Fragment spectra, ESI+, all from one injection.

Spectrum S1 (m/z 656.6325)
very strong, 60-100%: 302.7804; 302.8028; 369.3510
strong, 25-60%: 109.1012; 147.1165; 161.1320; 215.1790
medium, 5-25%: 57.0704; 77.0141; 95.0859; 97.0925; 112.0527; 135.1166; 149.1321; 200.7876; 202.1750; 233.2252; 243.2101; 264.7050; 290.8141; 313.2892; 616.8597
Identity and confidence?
Lipid: CE 17:0 (C44H78O2, [M+NH4]+). Retention 1319 s. CE 30.
Assigned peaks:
m/z 57.0704 C4H9+
m/z 95.0859 C7H11+
m/z 109.1012 C8H13+
m/z 135.1166 C10H15+
m/z 147.1165 C11H15+
m/z 149.1321 C11H17+
m/z 161.1320 C12H17+
m/z 215.1790 C16H23+
m/z 313.2892 C23H37+

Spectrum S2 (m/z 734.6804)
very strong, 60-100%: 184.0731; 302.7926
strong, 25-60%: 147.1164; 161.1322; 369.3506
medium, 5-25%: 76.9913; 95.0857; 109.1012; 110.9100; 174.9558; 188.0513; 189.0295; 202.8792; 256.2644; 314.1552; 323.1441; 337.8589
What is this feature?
cholesteryl ester; CE 23:3; C50H84O2; [M+NH4]+. Retention 1324 s. CE 30.
Assigned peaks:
m/z 95.0857 C7H11+
m/z 109.1012 C8H13+
m/z 147.1164 C11H15+
m/z 161.1322 C12H17+
m/z 256.2644 C16H34NO+

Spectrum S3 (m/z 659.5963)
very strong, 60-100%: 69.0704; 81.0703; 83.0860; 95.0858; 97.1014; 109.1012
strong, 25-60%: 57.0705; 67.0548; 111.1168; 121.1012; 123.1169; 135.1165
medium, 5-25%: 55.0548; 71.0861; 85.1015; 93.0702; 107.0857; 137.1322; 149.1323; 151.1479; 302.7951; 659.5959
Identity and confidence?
C43H79O4+; most likely C43H80O5 as [M+H-H2O]+. No structure assigned. Retention 1319 s. CE 30.
Assigned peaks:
m/z 55.0548 C4H7+
m/z 57.0705 C4H9+
m/z 67.0548 C5H7+
m/z 69.0704 C5H9+
m/z 71.0861 C5H11+
m/z 81.0703 C6H9+
m/z 83.0860 C6H11+
m/z 85.1015 C6H13+
m/z 93.0702 C7H9+
m/z 95.0858 C7H11+
m/z 97.1014 C7H13+
m/z 107.0857 C8H11+
m/z 109.1012 C8H13+
m/z 111.1168 C8H15+
m/z 121.1012 C9H13+
m/z 123.1169 C9H15+
m/z 135.1165 C10H15+
m/z 137.1322 C10H17+
m/z 149.1323 C11H17+
m/z 151.1479 C11H19+
m/z 659.5959 precursor

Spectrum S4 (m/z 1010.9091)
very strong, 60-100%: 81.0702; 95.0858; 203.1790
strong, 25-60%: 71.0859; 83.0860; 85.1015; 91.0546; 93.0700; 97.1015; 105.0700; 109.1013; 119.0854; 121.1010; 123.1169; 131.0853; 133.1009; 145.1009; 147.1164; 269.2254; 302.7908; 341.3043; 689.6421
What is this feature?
Ion formula probably C65H120NO6+. Retention 1318 s. CE 30.
Assigned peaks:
m/z 71.0859 C5H11+
m/z 81.0702 C6H9+
m/z 83.0860 C6H11+
m/z 85.1015 C6H13+
m/z 91.0546 C7H7+
m/z 93.0700 C7H9+
m/z 95.0858 C7H11+
m/z 97.1015 C7H13+
m/z 105.0700 C8H9+
m/z 109.1013 C8H13+
m/z 119.0854 C9H11+
m/z 121.1010 C9H13+
m/z 123.1169 C9H15+
m/z 131.0853 C10H11+
m/z 133.1009 C10H13+
m/z 145.1009 C11H13+
m/z 147.1164 C11H15+
m/z 203.1790 C15H23+

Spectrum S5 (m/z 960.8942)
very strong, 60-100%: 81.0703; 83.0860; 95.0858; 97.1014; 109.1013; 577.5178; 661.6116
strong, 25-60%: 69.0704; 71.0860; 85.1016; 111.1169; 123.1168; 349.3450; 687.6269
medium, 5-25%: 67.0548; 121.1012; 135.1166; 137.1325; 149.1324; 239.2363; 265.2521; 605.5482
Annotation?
triacylglycerol; TG 58:2; C61H114O6; [M+NH4]+. Retention 1319 s. CE 30.
Assigned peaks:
m/z 67.0548 C5H7+
m/z 69.0704 C5H9+
m/z 71.0860 C5H11+
m/z 81.0703 C6H9+
m/z 83.0860 C6H11+
m/z 85.1016 C6H13+
m/z 95.0858 C7H11+
m/z 97.1014 C7H13+
m/z 109.1013 C8H13+
m/z 111.1169 C8H15+
m/z 121.1012 C9H13+
m/z 123.1168 C9H15+
m/z 135.1166 C10H15+
m/z 137.1325 C10H17+
m/z 149.1324 C11H17+

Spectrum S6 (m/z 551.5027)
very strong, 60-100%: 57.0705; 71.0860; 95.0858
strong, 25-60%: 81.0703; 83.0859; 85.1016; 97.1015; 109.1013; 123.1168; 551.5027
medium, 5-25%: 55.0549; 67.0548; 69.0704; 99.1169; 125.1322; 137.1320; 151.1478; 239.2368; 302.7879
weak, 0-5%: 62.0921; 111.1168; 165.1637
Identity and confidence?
The ion is C35H67O4+. Retention 1319 s. CE 30.
Assigned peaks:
m/z 55.0549 C4H7+
m/z 57.0705 C4H9+
m/z 67.0548 C5H7+
m/z 69.0704 C5H9+
m/z 71.0860 C5H11+
m/z 81.0703 C6H9+
m/z 83.0859 C6H11+
m/z 85.1016 C6H13+
m/z 95.0858 C7H11+
m/z 97.1015 C7H13+
m/z 99.1169 C7H15+
m/z 109.1013 C8H13+
m/z 111.1168 C8H15+
m/z 123.1168 C9H15+
m/z 125.1322 C9H17+
m/z 137.1320 C10H17+
m/z 151.1478 C11H19+
m/z 165.1637 C12H21+
m/z 239.2368 C16H31O+
m/z 551.5027 precursor

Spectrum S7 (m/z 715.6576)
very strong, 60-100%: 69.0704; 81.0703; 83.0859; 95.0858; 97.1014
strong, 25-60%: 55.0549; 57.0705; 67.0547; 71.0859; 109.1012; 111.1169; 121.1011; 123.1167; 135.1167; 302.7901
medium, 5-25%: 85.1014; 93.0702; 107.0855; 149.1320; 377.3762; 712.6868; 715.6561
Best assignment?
C47H87O4+; most likely C47H88O5 as [M+H-H2O]+. No structure assigned. Class: Glycerolipids. Retention 1318 s. CE 30.
Assigned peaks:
m/z 55.0549 C4H7+
m/z 57.0705 C4H9+
m/z 67.0547 C5H7+
m/z 69.0704 C5H9+
m/z 71.0859 C5H11+
m/z 81.0703 C6H9+
m/z 83.0859 C6H11+
m/z 85.1014 C6H13+
m/z 93.0702 C7H9+
m/z 95.0858 C7H11+
m/z 97.1014 C7H13+
m/z 107.0855 C8H11+
m/z 109.1012 C8H13+
m/z 111.1169 C8H15+
m/z 121.1011 C9H13+
m/z 123.1167 C9H15+
m/z 135.1167 C10H15+
m/z 149.1320 C11H17+
m/z 715.6561 precursor

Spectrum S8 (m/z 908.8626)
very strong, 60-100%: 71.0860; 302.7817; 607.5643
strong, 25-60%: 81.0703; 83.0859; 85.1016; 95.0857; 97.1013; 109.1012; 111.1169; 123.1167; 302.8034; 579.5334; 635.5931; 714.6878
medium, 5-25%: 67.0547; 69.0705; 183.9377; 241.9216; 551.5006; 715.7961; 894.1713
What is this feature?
Level 3: TG 54:0 | C57H110O6 | [M+NH4]+. Retention 1322 s. CE 30.
Assigned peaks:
m/z 67.0547 C5H7+
m/z 69.0705 C5H9+
m/z 71.0860 C5H11+
m/z 81.0703 C6H9+
m/z 83.0859 C6H11+
m/z 85.1016 C6H13+
m/z 95.0857 C7H11+
m/z 97.1013 C7H13+
m/z 109.1012 C8H13+
m/z 111.1169 C8H15+
m/z 123.1167 C9H15+

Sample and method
Mass spectrometer: Thermo Q Exactive HF-X Orbitrap
Preparation in this study: Cells treated 24 h, MTBE/methanol lipid extraction with SPLASH LIPIDOMIX internal standard; reversed phase C30 LC, Q Exactive HF-X, polarity switching, MS 200-1400 m/z.
Run type: pooled QC
Method: data-dependent MS2, positive mode
This injection: chromatography: Reversed phase; Thermo Accucore C30 (150 x 2.1mm,2.6um); material: Hep3B Cells
Title: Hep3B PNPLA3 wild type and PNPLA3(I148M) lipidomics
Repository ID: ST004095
